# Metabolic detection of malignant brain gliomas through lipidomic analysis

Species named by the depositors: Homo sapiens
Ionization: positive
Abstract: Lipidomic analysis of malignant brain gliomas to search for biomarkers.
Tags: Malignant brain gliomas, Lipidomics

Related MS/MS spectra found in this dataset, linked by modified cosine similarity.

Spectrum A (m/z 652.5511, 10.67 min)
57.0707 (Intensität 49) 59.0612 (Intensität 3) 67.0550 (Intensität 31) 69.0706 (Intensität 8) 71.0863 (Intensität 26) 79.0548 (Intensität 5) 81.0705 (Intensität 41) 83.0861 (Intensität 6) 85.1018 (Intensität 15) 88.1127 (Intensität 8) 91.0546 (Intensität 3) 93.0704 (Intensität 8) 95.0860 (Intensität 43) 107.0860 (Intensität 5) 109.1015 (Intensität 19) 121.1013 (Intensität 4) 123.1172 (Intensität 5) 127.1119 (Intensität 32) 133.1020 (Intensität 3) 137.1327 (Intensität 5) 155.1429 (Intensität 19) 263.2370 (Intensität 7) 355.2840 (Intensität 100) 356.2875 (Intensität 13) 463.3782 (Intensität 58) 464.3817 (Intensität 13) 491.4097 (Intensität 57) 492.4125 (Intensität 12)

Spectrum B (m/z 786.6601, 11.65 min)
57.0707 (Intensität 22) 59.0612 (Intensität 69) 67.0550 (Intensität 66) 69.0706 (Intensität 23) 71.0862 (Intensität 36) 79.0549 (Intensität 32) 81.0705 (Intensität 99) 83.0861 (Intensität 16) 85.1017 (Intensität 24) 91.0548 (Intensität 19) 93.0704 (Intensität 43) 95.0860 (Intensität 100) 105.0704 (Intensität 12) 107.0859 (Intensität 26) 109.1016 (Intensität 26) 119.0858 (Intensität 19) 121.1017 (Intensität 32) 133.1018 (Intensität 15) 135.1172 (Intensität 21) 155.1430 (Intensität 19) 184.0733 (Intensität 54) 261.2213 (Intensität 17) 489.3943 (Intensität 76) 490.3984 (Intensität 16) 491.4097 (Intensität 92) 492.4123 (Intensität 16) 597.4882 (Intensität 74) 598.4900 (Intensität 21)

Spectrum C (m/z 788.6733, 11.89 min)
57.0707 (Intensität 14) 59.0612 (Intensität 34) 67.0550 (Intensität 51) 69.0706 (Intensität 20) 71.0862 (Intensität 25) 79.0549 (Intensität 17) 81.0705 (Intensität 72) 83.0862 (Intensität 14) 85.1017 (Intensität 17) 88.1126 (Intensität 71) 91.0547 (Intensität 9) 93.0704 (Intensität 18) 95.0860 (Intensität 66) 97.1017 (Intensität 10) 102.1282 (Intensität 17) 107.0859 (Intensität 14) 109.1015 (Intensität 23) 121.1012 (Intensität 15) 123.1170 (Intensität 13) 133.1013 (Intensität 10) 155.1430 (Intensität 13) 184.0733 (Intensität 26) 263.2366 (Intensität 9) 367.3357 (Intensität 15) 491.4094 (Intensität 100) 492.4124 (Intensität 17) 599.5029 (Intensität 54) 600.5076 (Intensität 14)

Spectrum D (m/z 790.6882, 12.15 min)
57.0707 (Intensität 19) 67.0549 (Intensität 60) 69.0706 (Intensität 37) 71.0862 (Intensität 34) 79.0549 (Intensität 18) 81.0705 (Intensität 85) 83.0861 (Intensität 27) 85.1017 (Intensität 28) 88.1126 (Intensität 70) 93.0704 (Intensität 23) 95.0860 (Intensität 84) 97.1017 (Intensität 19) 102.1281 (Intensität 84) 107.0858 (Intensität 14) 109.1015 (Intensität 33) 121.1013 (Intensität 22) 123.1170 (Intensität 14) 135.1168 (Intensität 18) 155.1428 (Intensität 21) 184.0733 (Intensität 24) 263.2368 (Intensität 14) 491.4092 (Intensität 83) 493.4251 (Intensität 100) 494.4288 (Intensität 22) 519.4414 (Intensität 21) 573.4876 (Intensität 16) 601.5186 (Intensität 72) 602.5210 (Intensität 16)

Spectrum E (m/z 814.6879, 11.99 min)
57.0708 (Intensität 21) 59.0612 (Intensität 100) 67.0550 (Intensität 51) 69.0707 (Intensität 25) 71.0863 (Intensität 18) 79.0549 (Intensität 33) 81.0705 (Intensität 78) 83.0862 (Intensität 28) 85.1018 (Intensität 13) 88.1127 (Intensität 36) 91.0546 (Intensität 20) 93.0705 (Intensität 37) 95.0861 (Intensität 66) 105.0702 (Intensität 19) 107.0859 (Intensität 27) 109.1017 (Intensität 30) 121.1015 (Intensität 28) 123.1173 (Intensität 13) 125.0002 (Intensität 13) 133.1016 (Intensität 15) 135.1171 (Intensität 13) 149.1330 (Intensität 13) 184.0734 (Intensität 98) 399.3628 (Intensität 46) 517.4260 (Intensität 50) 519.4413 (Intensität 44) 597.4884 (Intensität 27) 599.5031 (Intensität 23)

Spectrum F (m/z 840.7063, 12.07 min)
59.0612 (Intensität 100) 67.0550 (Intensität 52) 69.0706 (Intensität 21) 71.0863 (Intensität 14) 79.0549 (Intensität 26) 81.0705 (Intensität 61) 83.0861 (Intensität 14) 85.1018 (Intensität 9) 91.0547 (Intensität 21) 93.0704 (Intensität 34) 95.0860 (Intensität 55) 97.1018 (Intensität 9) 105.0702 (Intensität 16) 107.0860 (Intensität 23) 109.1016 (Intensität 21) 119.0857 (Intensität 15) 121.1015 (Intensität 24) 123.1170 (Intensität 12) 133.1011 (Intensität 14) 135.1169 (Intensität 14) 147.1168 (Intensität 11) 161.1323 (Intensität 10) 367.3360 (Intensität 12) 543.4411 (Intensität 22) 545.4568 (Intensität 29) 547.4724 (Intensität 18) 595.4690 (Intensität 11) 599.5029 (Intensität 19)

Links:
F vs E: delta m/z 26.0184, +C2H2
E vs B: delta m/z 28.0278, +C2H4
C vs B: delta m/z 2.0132, +H2
B vs A: delta m/z 134.1089, +C10H14
D vs C: delta m/z 2.0149, +H2

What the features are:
F: Assigned ions: 545.4568 C35H61O4+, 95.0860 C7H11+, 93.0704 C7H9+, 81.0705 C6H9+, 79.0549 C6H7+, 67.0550 C5H7+. Level 3: TG 50:6 | C53H90O6 | [M+NH4]+.
E: Peaks explained: 95.0861 C7H11+, 81.0705 C6H9+. Formula only (level 4): ion C51H92NO6+; adduct uncertain.
B: triacylglycerol; TG 46:5; C49H84O6; [M+NH4]+. Only the total of carbons and double bonds is known.
C: Composition C49H90NO6+; not identified further. Likely class: Glycerolipids.
A: Lipid: TG 36:2 (C39H70O6, [M+NH4]+).
D: Composition C49H92NO6+; not identified further. Likely class: Glycerolipids.
